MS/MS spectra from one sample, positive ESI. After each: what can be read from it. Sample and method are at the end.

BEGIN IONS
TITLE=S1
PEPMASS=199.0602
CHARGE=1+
65.0394 3 C5H5+
67.0551 2 C5H7+
77.0393 3
95.0497 27 C6H7O+
98.9758 2
105.0452 4
121.0287 2 C7H5O2+ loss of C2H6O3
123.0443 15 C7H7O2+ loss of C2H4O3
125.0235 12 C6H5O3+ loss of C3H6O2
135.0806 3
140.0468 100 C7H8O3+•
155.0702 20 C8H11O3+ loss of CO2
181.0496 5 C9H9O4+ loss of H2O
181.0857 2
199.0600 2 precursor
END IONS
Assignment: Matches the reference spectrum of Syringic acid. Formula C9H10O5, ion [M+H]+, structure COc1cc(C(=O)O)cc(OC)c1O. Compound class: Benzene and substituted derivatives. CE 27.5.

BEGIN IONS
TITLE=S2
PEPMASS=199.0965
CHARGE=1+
55.0551 7 C4H7+
67.0550 7 C5H7+
71.0498 5 C4H7O+
74.0972 6
79.0549 10 C6H7+
81.0706 8 C6H9+
91.0548 9 C7H7+
93.0704 11 C7H9+
95.0497 45 C6H7O+
95.0860 10 C7H11+
98.9758 10
105.0703 7 C8H9+ loss of C2H6O4
107.0859 13 C8H11+ loss of C2H4O4
109.0651 7 C7H9O+ loss of C3H6O3
116.9861 6
117.0702 5 C9H9+ loss of CH6O4
123.0442 12 C7H7O2+ loss of C3H8O2
123.0807 23 C8H11O+ loss of C2H4O3
125.0235 6 C6H5O3+ loss of C4H10O
127.0391 24 C6H7O3+ loss of C4H8O
135.0806 22 C9H11O+ loss of CH2O2 + H2O
140.0468 19 C7H8O3+•
141.0546 9 C7H9O3+ loss of C3H6O
151.0754 31 C9H11O2+ loss of CH4O2
153.0909 5 C9H13O2+ loss of CH2O2
163.0753 7 C10H11O2+ loss of 2 H2O
181.0859 32 C10H13O3+ loss of H2O
199.0964 100 precursor
END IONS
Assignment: Ion C10H15O4+, likely [M+H]+ of C10H14O4; structure open. Estimated probability 0.91. CE 27.5.
Candidates for C10H14O4 [M+H]+, with the chance of each: 0.18 CC1OC=C2C(=O)OCCC2C1CO | 0.82 none of these

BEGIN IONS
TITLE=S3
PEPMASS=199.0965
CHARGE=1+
55.0551 7 C4H7+
67.0550 5 C5H7+
74.0971 4
79.0549 11 C6H7+
81.0705 6 C6H9+
91.0548 7 C7H7+
93.0704 9 C7H9+
95.0497 25 C6H7O+
95.0860 6 C7H11+
97.0290 5 C5H5O2+
107.0496 4 C7H7O+ loss of C3H8O3
107.0859 12 C8H11+ loss of C2H4O4
109.0287 6 C6H5O2+ loss of C4H10O2
109.0650 5 C7H9O+ loss of C3H6O3
111.0808 5 C7H11O+ loss of C3H4O3
117.0702 5 C9H9+ loss of CH6O4
123.0443 14 C7H7O2+ loss of C3H8O2
123.0806 9 C8H11O+ loss of C2H4O3
127.0391 37 C6H7O3+ loss of C4H8O
135.0806 19 C9H11O+ loss of CH2O2 + H2O
141.0547 18 C7H9O3+ loss of C3H6O
151.0755 14 C9H11O2+ loss of CH4O2
153.0548 5 C8H9O3+ loss of C2H6O
153.0912 5 C9H13O2+ loss of CH2O2
163.0753 7 C10H11O2+ loss of 2 H2O
171.0652 9 C8H11O4+ loss of C2H4
181.0859 38 C10H13O3+ loss of H2O
199.0965 100 precursor
END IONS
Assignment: Ion C10H15O4+, likely [M+H]+ of C10H14O4; structure open. Estimated probability 0.87. CE 27.5.

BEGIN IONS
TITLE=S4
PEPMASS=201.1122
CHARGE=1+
55.0551 4
67.0550 11 C5H7+
79.0549 5 C6H7+
81.0706 6 C6H9+
83.0499 5 C5H7O+
91.0548 8 C7H7+
93.0704 16 C7H9+
95.0497 6 C6H7O+
95.0860 15 C7H11+
105.0703 3
107.0862 3
109.0651 16 C7H9O+ loss of C3H8O3
109.1015 4
111.0808 100 C7H11O+ loss of C3H6O3
119.0857 7 C9H11+ loss of CH6O4
121.1016 2
123.0443 3
123.0806 6 C8H11O+ loss of C2H6O3
125.0600 3
137.0597 2
137.0962 8 C9H13O+ loss of CH2O2 + H2O
139.0753 4 C8H11O2+ loss of C2H6O2
141.0546 6 C7H9O3+ loss of C3H8O
153.0911 5 C9H13O2+ loss of CH4O2
155.0702 35 C8H11O3+ loss of C2H6O
165.0914 5 C10H13O2+ loss of 2 H2O
183.1016 18 C10H15O3+ loss of H2O
201.1118 7 precursor
END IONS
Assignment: The ion is C10H17O4+. Estimated probability 1.00. CE 27.5.

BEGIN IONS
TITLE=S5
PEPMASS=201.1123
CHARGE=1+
53.0394 3
55.0551 2
67.0550 10 C5H7+
77.0391 4
79.0549 15 C6H7+
81.0707 4
91.0548 37 C7H7+
93.0704 100 C7H9+
95.0497 12 C6H7O+
95.0862 3
105.0452 4
105.0703 9 C8H9+ loss of C2H8O4
107.0859 5 C8H11+ loss of C2H6O4
109.0655 3
109.1017 3
111.0807 5 C7H11O+ loss of C3H6O3
117.0703 3
119.0497 4
119.0858 21 C9H11+ loss of CH6O4
121.1016 4 C9H13+ loss of CH4O4
123.0443 2
123.0808 3
135.0805 4
137.0598 16 C8H9O2+ loss of C2H8O2
137.0963 7 C9H13O+ loss of CH2O2 + H2O
141.0548 4 C7H9O3+ loss of C3H8O
147.0805 6 C10H11O+ loss of 3 H2O
165.0911 23 C10H13O2+ loss of 2 H2O
END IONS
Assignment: Ion C10H17O4+, likely [M+H]+ of C10H16O4; structure open. Estimated probability 0.96. CE 27.5.

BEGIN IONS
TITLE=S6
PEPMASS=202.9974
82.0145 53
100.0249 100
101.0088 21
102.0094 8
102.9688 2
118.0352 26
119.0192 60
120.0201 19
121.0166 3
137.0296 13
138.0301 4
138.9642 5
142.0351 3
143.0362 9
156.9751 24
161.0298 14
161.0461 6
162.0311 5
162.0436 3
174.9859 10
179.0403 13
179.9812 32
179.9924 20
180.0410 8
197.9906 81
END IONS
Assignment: No annotation. CE 27.5.

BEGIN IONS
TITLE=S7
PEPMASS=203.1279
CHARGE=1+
55.0551 6 C4H7+
67.0550 9 C5H7+
69.0345 4
69.0706 8 C5H9+
71.0500 7 C4H7O+
79.0551 4 C6H7+
81.0707 7 C6H9+
83.0499 3
85.0655 100 C5H9O+
91.0549 7 C7H7+
93.0704 12 C7H9+
95.0500 5 C6H7O+
95.0862 7 C7H11+
97.0654 16 C6H9O+
105.0705 4 C8H9+ loss of C2H10O4
107.0862 3
109.1016 24 C8H13+ loss of C2H6O4
113.0601 13 C6H9O2+ loss of C4H10O2
121.1014 12 C9H13+ loss of CH6O4
123.0807 8 C8H11O+ loss of C2H8O3
131.0859 4 C10H11+ loss of H8O4
137.0964 4 C9H13O+ loss of CH6O3
139.1116 13 C9H15O+ loss of CH2O2 + H2O
149.0966 7 C10H13O+ loss of 3 H2O
155.1069 4 C9H15O2+ loss of CH4O2
157.0651 3
159.0439 3
167.1071 13 C10H15O2+ loss of 2 H2O
END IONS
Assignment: The ion is C10H19O4+. Estimated probability 1.00. CE 27.5.

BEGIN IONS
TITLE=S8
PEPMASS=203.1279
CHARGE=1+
55.0551 6 C4H7+
57.0708 2
67.0551 8 C5H7+
69.0345 3
69.0707 9 C5H9+
71.0498 8 C4H7O+
79.0550 8 C6H7+
81.0706 6 C6H9+
83.0497 4
85.0654 100 C5H9O+
91.0549 5 C7H7+
93.0704 14 C7H9+
95.0496 3
95.0862 9 C7H11+
97.0653 17 C6H9O+
103.0758 4 C5H11O2+
105.0705 4
107.0861 3
109.1016 16 C8H13+ loss of C2H6O4
113.0599 10 C6H9O2+ loss of C4H10O2
121.1013 10 C9H13+ loss of CH6O4
123.0805 5 C8H11O+ loss of C2H8O3
131.0856 3
137.0964 4
139.1118 14 C9H15O+ loss of CH2O2 + H2O
149.0962 11 C10H13O+ loss of 3 H2O
155.1067 3
167.1071 15 C10H15O2+ loss of 2 H2O
END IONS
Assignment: The ion is C10H19O4+. Estimated probability 1.00. CE 27.5.

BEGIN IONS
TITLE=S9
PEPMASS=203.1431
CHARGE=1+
55.0551 2 C4H7+
67.0551 4 C5H7+
69.0707 2 C5H9+
79.0549 6 C6H7+
81.0706 5 C6H9+
91.0548 10 C7H7+
93.0704 5 C7H9+
95.0498 1 C6H7O+
95.0861 4 C7H11+
105.0703 13 C8H9+ loss of C6H10O
107.0495 2 C7H7O+ loss of C7H12
107.0859 2 C8H11+ loss of C6H8O
117.0701 5 C9H9+ loss of C5H10O
119.0858 9 C9H11+ loss of C5H8O
121.0650 3 C8H9O+ loss of C6H10
128.0621 2 C10H8+•
129.0700 6 C10H9+ loss of C4H10O
131.0856 3 C10H11+ loss of C4H8O
133.1012 3 C10H13+ loss of C4H6O
135.0803 1 C9H11O+ loss of C5H8
143.0856 6 C11H11+ loss of C3H8O
147.0804 2 C10H11O+ loss of C4H8
147.1165 1 C11H15+ loss of C3H4O
157.1010 2 C12H13+ loss of C2H6O
159.1169 2 C12H15+ loss of C2H4O
175.1480 2 C13H19+ loss of CO
185.1324 8 C14H17+ loss of H2O
203.1430 100 precursor
END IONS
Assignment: The ion is C14H19O+. Estimated probability 1.00. CE 27.5.

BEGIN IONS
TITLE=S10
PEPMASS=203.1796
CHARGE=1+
55.0551 9 C4H7+
57.0344 12
67.0550 28 C5H7+
69.0707 19 C5H9+
79.0548 10 C6H7+
81.0706 47 C6H9+
83.0862 5 C6H11+
91.0547 16 C7H7+
93.0704 21 C7H9+
95.0860 58 C7H11+
105.0703 58 C8H9+ loss of C7H14
107.0859 27 C8H11+ loss of C7H12
109.1015 60 C8H13+ loss of C7H10
115.0544 4
117.0700 4 C9H9+ loss of C6H14
119.0858 53 C9H11+ loss of C6H12
121.1013 21 C9H13+ loss of C6H10
123.1172 11 C9H15+ loss of C6H8
131.0856 4 C10H11+ loss of C5H12
133.1012 40 C10H13+ loss of C5H10
135.1169 8 C10H15+ loss of C5H8
145.1016 7 C11H13+ loss of C4H10
147.1168 73 C11H15+ loss of C4H8
160.0517 6
161.1327 22 C12H17+ loss of C3H6
175.0752 12
175.1480 7 C13H19+ loss of C2H4
203.1795 100 precursor
END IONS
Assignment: The ion is C15H23+. Estimated probability 1.00. CE 27.5.

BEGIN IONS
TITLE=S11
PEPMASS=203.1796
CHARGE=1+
55.0551 11 C4H7+
57.0706 3
67.0550 35 C5H7+
69.0706 23 C5H9+
69.0771 4
79.0549 9 C6H7+
81.0705 43 C6H9+
83.0860 5 C6H11+
91.0547 14 C7H7+
93.0704 19 C7H9+
95.0861 70 C7H11+
105.0703 60 C8H9+ loss of C7H14
107.0859 31 C8H11+ loss of C7H12
109.1015 88 C8H13+ loss of C7H10
115.0546 3
119.0858 54 C9H11+ loss of C6H12
121.1014 23 C9H13+ loss of C6H10
123.1170 8 C9H15+ loss of C6H8
133.1012 39 C10H13+ loss of C5H10
135.1169 8 C10H15+ loss of C5H8
145.1016 6 C11H13+ loss of C4H10
147.1168 82 C11H15+ loss of C4H8
160.0520 3
160.1243 3
161.1325 23 C12H17+ loss of C3H6
175.0754 7
175.1484 7 C13H19+ loss of C2H4
203.1795 100 precursor
END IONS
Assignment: The ion is C15H23+. Estimated probability 1.00. CE 27.5.

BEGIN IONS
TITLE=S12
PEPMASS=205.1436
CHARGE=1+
55.0188 5 C3H3O+
55.0551 5 C4H7+
57.0343 2
57.0708 3
67.0551 12 C5H7+
69.0708 13 C5H9+
71.0499 16 C4H7O+
81.0706 48 C6H9+
85.0654 6 C5H9O+
91.0547 4 C7H7+
93.0706 9 C7H9+
95.0861 41 C7H11+
99.0446 28 C5H7O2+
99.0809 10 C6H11O+
105.0703 3
107.0860 4
109.1016 5 C8H13+ loss of C2H8O4
111.0808 100 C7H11O+ loss of C3H10O3
113.0964 33 C7H13O+ loss of C3H8O3
115.0546 2
123.1171 33 C9H15+ loss of CH6O4
133.1014 3
141.1272 10 C9H17O+ loss of CH2O2 + H2O
145.0650 2
149.0230 10
151.1116 17 C10H15O+ loss of 3 H2O
161.0602 4
169.1225 38 C10H17O2+ loss of 2 H2O
END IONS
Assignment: Ion C10H21O4+, likely [M+H]+ of C10H20O4; structure open. Estimated probability 0.98. CE 27.5.
Candidates for C10H20O4 [M+H]+, with the chance of each: 0.06 4-ethyl-3,5-dihydroxy-2-methylheptanoic acid, CCC(O)C(CC)C(O)C(C)C(=O)O | 0.06 3,5-dihydroxy-2,4-dimethyloctanoic acid, CCCC(O)C(C)C(O)C(C)C(=O)O | 0.88 none of these

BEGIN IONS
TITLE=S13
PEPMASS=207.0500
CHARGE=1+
55.0187 32 C3H3O+
57.0344 44 C3H5O+
59.0500 5 C3H7O+
61.0292 4
69.0344 5 C4H5O+
71.0135 31 C3H3O2+
71.0499 9 C4H7O+
73.0292 23 C3H5O2+
83.0134 10 C4H3O2+
85.0291 5 C4H5O2+
87.0084 4
87.0447 32 C4H7O2+
89.0239 12 C3H5O3+
95.0134 4
101.0238 71 C4H5O3+
103.0393 9 C4H7O3+
111.0082 6 C5H3O3+ loss of C2H8O4
113.0237 3
115.0393 100 C5H7O3+ loss of C2H4O4
129.0184 51 C5H5O4+ loss of C2H6O3
131.0340 4 C5H7O4+ loss of C2H4O3
133.0494 5 C5H9O4+ loss of C2H2O3
143.0340 22 C6H7O4+ loss of CH2O2 + H2O
147.0291 5 C5H7O5+ loss of C2H4O2
157.0132 80 C6H5O5+ loss of CH6O2
161.0445 10 C6H9O5+ loss of CH2O2
175.0243 9 C6H7O6+ loss of CH4O
189.0393 14 C7H9O6+ loss of H2O
END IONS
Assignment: Ion C7H11O7+, likely [M+H]+ of C7H10O7; structure open. Estimated probability 0.79. CE 27.5.

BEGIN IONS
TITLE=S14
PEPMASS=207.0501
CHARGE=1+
55.0187 29 C3H3O+
57.0344 45 C3H5O+
59.0499 6 C3H7O+
69.0343 10 C4H5O+
71.0135 30 C3H3O2+
71.0500 8 C4H7O+
73.0292 25 C3H5O2+
83.0136 10 C4H3O2+
85.0291 7 C4H5O2+
87.0083 4 C3H3O3+
87.0447 31 C4H7O2+
89.0239 12 C3H5O3+
95.0134 5 C5H3O2+
101.0238 76 C4H5O3+
103.0396 9 C4H7O3+
111.0081 7 C5H3O3+ loss of C2H8O4
115.0393 100 C5H7O3+ loss of C2H4O4
127.0392 4
129.0184 54 C5H5O4+ loss of C2H6O3
131.0342 4
133.0497 5 C5H9O4+ loss of C2H2O3
141.0181 4 C6H5O4+ loss of CH6O3
143.0340 24 C6H7O4+ loss of CH2O2 + H2O
147.0292 4
157.0132 79 C6H5O5+ loss of CH6O2
161.0443 11 C6H9O5+ loss of CH2O2
175.0238 7 C6H7O6+ loss of CH4O
189.0395 17 C7H9O6+ loss of H2O
END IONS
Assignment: Ion C7H11O7+, likely [M+H]+ of C7H10O7; structure open. Estimated probability 0.79. CE 27.5.

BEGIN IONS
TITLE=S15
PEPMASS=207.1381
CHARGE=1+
53.0394 3
55.0551 10 C4H7+
67.0550 30 C5H7+
69.0707 6 C5H9+
79.0549 54 C6H7+
81.0705 24 C6H9+
83.0499 4
83.0863 4
91.0548 52 C7H7+
93.0704 100 C7H9+
95.0497 17 C6H7O+
95.0860 10 C7H11+
105.0452 6
105.0702 26 C8H9+
107.0860 10 C8H11+
109.0652 5 C7H9O+ loss of C6H10O
117.0702 5 C9H9+ loss of C4H10O2
119.0858 15 C9H11+ loss of C4H8O2
129.0700 10 C10H9+ loss of C3H10O2
133.1012 5 C10H13+ loss of C3H6O2
143.0855 4 C11H11+ loss of C2H8O2
145.1013 7 C11H13+ loss of C2H6O2
147.1168 48 C11H15+ loss of C2H4O2
161.0963 4 C11H13O+ loss of C2H6O
161.1325 9 C12H17+ loss of CH2O2
171.1169 21 C13H15+ loss of 2 H2O
189.1271 10 C13H17O+ loss of H2O
207.1380 26 precursor
END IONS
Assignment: The ion is C13H19O2+. Estimated probability 1.00. CE 27.5.

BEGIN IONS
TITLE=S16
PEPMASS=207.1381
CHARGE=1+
55.0551 7 C4H7+
57.0706 4 C4H9+
67.0550 26 C5H7+
69.0343 5 C4H5O+
81.0706 5 C6H9+
85.0654 10 C5H9O+
91.0548 5 C7H7+
93.0704 13 C7H9+
95.0495 4 C6H7O+
95.0860 100 C7H11+
105.0703 15 C8H9+
107.0859 16 C8H11+
109.0651 5 C7H9O+ loss of C6H10O
113.0599 6 C6H9O2+ loss of C7H10
119.0857 22 C9H11+ loss of C4H8O2
121.1014 15 C9H13+ loss of C4H6O2
123.0806 45 C8H11O+ loss of C5H8O
123.1171 8 C9H15+ loss of C4H4O2
131.0857 5 C10H11+ loss of C3H8O2
133.1012 5 C10H13+ loss of C3H6O2
135.1167 5 C10H15+ loss of C3H4O2
147.0803 5 C10H11O+ loss of C3H8O
147.1168 12 C11H15+ loss of C2H4O2
149.0961 52 C10H13O+ loss of C3H6O
161.1325 18 C12H17+ loss of CH2O2
165.1272 11 C11H17O+ loss of C2H2O
189.1272 21 C13H17O+ loss of H2O
207.1379 37 precursor
END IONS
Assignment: The ion is C13H19O2+. Estimated probability 1.00. CE 27.5.
Candidates for C13H18O2 [M+H]+, with the chance of each: 0.08 4-Oxo-b-ionone, CC(=O)C=CC1=C(C)C(=O)CCC1(C)C | 0.05 3,5,5-trimethyl-4-[(E)-3-oxobut-1-enyl]cyclohex-2-en-1-one, CC(=O)C=CC1C(C)=CC(=O)CC1(C)C | 0.87 none of these

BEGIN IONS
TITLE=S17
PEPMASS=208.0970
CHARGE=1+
104.0497 2
120.0812 2
122.0602 3 C7H8NO+ loss of C4H6O2
132.0444 2
164.0706 79 C9H10NO2+ loss of C2H4O
208.0968 100 precursor
END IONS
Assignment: The ion is C11H14NO3+. Estimated probability 1.00. CE 27.5.

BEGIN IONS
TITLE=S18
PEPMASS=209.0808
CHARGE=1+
55.0188 10 C3H3O+
65.0395 12 C5H5+
67.0550 11 C5H7+
75.0448 10 C3H7O2+
78.0470 11 C6H6+•
79.0549 15 C6H7+
81.0706 10 C6H9+
85.0291 9 C4H5O2+
91.0547 51 C7H7+
93.0340 31 C6H5O+
93.0704 23 C7H9+
95.0497 38 C6H7O+
97.0652 19 C6H9O+
103.0546 21 C8H7+
105.0452 8
106.0417 89 C7H6O+•
107.0498 11 C7H7O+
109.0288 61 C6H5O2+
109.0652 26 C7H9O+
121.0650 78 C8H9O+ loss of C3H4O3
125.0597 22 C7H9O2+ loss of C4H4O2
134.0363 13 C8H6O2+•
137.0596 19 C8H9O2+ loss of C3H4O2
149.0597 100 C9H9O2+ loss of C2H4O2
153.0908 30 C9H13O2+ loss of C2O2
177.0546 54 C10H9O3+ loss of CH4O
181.0860 23 C10H13O3+ loss of CO
209.0806 20 precursor
END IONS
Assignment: The ion is C11H13O4+. Estimated probability 1.00. CE 27.5.

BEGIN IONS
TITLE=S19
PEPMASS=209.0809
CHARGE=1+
55.0187 19 C3H3O+
67.0550 7 C5H7+
77.0392 5 C6H5+
79.0550 28 C6H7+
81.0342 10 C5H5O+
91.0548 18 C7H7+
93.0704 17 C7H9+
95.0497 23 C6H7O+
103.0547 12 C8H7+
105.0340 6 C7H5O+
105.0451 5
107.0496 58 C7H7O+
109.0288 100 C6H5O2+
109.0652 7 C7H9O+
121.0651 28 C8H9O+ loss of C3H4O3
123.0445 5 C7H7O2+ loss of C4H6O2
131.0492 5 C9H7O+ loss of C2H6O3
135.0441 9 C8H7O2+ loss of C3H6O2
137.0598 3
139.0390 7 C7H7O3+ loss of C4H6O
141.0546 8 C7H9O3+ loss of C4H4O
149.0598 24 C9H9O2+ loss of C2H4O2
151.0391 5 C8H7O3+ loss of C3H6O
153.0549 3
165.0547 41 C9H9O3+ loss of C2H4O
167.0703 29 C9H11O3+ loss of C2H2O
177.0547 31 C10H9O3+ loss of CH4O
209.0811 5 precursor
END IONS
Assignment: The ion is C11H13O4+. Estimated probability 1.00. CE 27.5.

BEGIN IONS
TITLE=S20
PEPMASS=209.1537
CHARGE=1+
55.0551 100 C4H7+
67.0550 11 C5H7+
81.0706 15 C6H9+
83.0498 92 C5H7O+
83.0862 61 C6H11+
91.0547 14 C7H7+
93.0705 24 C7H9+
95.0497 46 C6H7O+
95.0862 10 C7H11+
97.0654 12 C6H9O+
97.1018 10 C7H13+
99.0444 12 C5H7O2+
107.0860 40 C8H11+
109.0288 21 C6H5O2+
109.0652 17 C7H9O+
109.1017 27 C8H13+
111.0808 14 C7H11O+ loss of C6H10O
121.1014 53 C9H13+ loss of C4H8O2
123.1169 15 C9H15+ loss of C4H6O2
125.0966 17 C8H13O+ loss of C5H8O
133.1013 15 C10H13+ loss of C3H8O2
149.0597 19
149.1330 10 C11H17+ loss of C2H4O2
151.1118 60 C10H15O+ loss of C3H6O
153.0912 22 C9H13O2+ loss of C4H8
167.1432 96 C11H19O+ loss of C2H2O
177.0544 17
209.1537 59 precursor
END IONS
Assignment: The ion is C13H21O2+. Estimated probability 1.00. CE 27.5.

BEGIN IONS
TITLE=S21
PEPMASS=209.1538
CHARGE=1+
67.0550 8 C5H7+
69.0342 11 C4H5O+
69.0707 13 C5H9+
71.0498 7 C4H7O+
79.0550 7 C6H7+
81.0705 12 C6H9+
83.0498 12 C5H7O+
91.0547 7 C7H7+
93.0704 10 C7H9+
95.0861 24 C7H11+
105.0704 10 C8H9+
107.0859 38 C8H11+
109.0652 11 C7H9O+
109.1015 14 C8H13+
121.0649 9 C8H9O+ loss of C5H12O
121.1014 33 C9H13+ loss of C4H8O2
123.0807 7 C8H11O+ loss of C5H10O
125.0961 9 C8H13O+ loss of C5H8O
133.1012 13 C10H13+ loss of C3H8O2
135.0804 11 C9H11O+ loss of C4H10O
149.0962 12 C10H13O+ loss of C3H8O
149.1326 17 C11H17+ loss of C2H4O2
151.1118 100 C10H15O+ loss of C3H6O
163.1480 8 C12H19+ loss of CH2O2
165.1275 8 C11H17O+ loss of C2H4O
173.1326 13 C13H17+ loss of 2 H2O
191.1430 41 C13H19O+ loss of H2O
209.1536 12 precursor
END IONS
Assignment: The ion is C13H21O2+. Estimated probability 1.00. CE 27.5.

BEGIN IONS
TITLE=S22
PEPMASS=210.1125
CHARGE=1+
91.0547 6 C7H7+
117.0575 3
118.0653 17 C8H8N+ loss of C3H8O3
146.0600 53 C9H8NO+ loss of C2H8O2
178.0862 100 C10H12NO2+ loss of CH4O
210.1124 64 precursor
END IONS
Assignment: The ion is C11H16NO3+. Estimated probability 1.00. CE 27.5.
